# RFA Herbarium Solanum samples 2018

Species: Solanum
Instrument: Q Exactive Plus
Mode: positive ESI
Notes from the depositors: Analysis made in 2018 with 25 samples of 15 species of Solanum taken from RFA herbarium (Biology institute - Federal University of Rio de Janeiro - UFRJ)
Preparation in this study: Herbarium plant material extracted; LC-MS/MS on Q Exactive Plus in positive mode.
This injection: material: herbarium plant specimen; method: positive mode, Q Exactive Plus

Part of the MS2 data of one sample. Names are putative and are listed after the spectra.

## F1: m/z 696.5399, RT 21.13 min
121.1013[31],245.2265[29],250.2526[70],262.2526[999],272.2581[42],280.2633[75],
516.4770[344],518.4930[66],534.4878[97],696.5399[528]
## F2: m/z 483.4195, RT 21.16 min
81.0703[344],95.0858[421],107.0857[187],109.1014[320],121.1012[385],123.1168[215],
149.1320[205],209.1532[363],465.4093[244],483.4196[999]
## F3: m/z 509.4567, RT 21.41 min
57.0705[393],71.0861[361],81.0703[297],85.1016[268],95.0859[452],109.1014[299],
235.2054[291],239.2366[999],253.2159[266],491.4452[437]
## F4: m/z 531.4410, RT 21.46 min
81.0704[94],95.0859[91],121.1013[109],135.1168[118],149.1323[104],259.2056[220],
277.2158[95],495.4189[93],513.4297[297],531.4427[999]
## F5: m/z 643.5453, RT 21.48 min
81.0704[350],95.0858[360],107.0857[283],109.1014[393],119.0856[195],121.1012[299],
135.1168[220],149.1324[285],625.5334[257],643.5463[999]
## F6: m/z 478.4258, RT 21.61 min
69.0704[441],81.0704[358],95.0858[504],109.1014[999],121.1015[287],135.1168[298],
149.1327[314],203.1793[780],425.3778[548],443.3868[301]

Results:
F1 (696.5399): Composition C40H74NO8+; not identified further. Likely class: Sphingolipids.
Peak formulas, by exact mass: 250.2526 C17H32N+ | 262.2526 C18H32N+ | 272.2581 C16H34NO2+ | 280.2633 C18H34NO+ | 516.4770 C34H62NO2+ | 518.4930 C34H64NO2+ | 534.4878 C34H64NO3+ | 696.5399 C40H74NO8+ precursor
F2 (483.4195): Composition C33H55O2+; not identified further.
Peak formulas, by exact mass: 81.0703 C6H9+ | 95.0858 C7H11+ | 107.0857 C8H11+ | 109.1014 C8H13+ | 121.1012 C9H13+ | 123.1168 C9H15+ | 149.1320 C11H17+ | 209.1532 C13H21O2+ | 465.4093 C33H53O+ (loss of H2O) | 483.4196 C33H55O2+ precursor
F3 (509.4567): Composition C32H61O4+; not identified further.
Peak formulas, by exact mass: 57.0705 C4H9+ | 71.0861 C5H11+ | 81.0703 C6H9+ | 85.1016 C6H13+ | 95.0859 C7H11+ | 109.1014 C8H13+ | 235.2054 C16H27O+ | 239.2366 C16H31O+ | 253.2159 C16H29O2+ | 491.4452 C32H59O3+ (loss of H2O)
F4 (531.4410): Level 3: related to the [M+H]+ ion of Panaxadiol, CC1(C)CCCC(C)(C2CCC3(C)C2C(O)CC2C4(C)CCC(O)C(C)(C)C4CCC23C)O1, with +C4H6O (+70.0419 Da). Formula C34H58O4, [M+H]+. The scaffold is a hypothesis.
Peak formulas, by exact mass: 81.0704 C6H9+ | 95.0859 C7H11+ | 121.1013 C9H13+ | 135.1168 C10H15+ | 149.1323 C11H17+ | 259.2056 C18H27O+ | 277.2158 C18H29O2+ | 495.4189 C34H55O2+ (loss of 2 H2O) | 513.4297 C34H57O3+ (loss of H2O) | 531.4427 C34H59O4+ precursor
F5 (643.5453): The ion is best explained as C45H71O2+.
Peak formulas, by exact mass: 81.0704 C6H9+ | 95.0858 C7H11+ | 107.0857 C8H11+ | 109.1014 C8H13+ | 119.0856 C9H11+ | 121.1012 C9H13+ | 135.1168 C10H15+ | 149.1324 C11H17+ | 625.5334 C45H69O+ (loss of H2O) | 643.5463 C45H71O2+ precursor
F6 (478.4258): Likely formula C30H52O3 ([M+NH4]+, ion C30H56NO3+).
Peak formulas, by exact mass: 69.0704 C5H9+ | 81.0704 C6H9+ | 95.0858 C7H11+ | 109.1014 C8H13+ | 121.1015 C9H13+ | 135.1168 C10H15+ | 149.1327 C11H17+ | 203.1793 C15H23+ | 425.3778 C30H49O+ (loss of 2 H2O + NH3)
Ranked candidates for C30H52O3 [M+NH4]+: Protopanaxadiol, CC(C)=CCCC(C)(O)C1CCC2(C)C1C(O)CC1C3(C)CCC(O)C(C)(C)C3CCC12C 0.16 | Cycloartane-3,24,25-triol, CC(CCC(O)C(C)(C)O)C1CCC2(C)C3CCC4C(C)(C)C(O)CCC45CC35CCC12C 0.06 | CC(=CCCC=C(C)CCC1C2(C)CCC(O2)C1(C)C)CCC=C(C)CCC(O)C(C)(C)O 0.04 | Panaxadiol, CC1(C)CCCC(C)(C2CCC3(C)C2C(O)CC2C4(C)CCC(O)C(C)(C)C4CCC23C)O1 0.04 | not listed 0.70
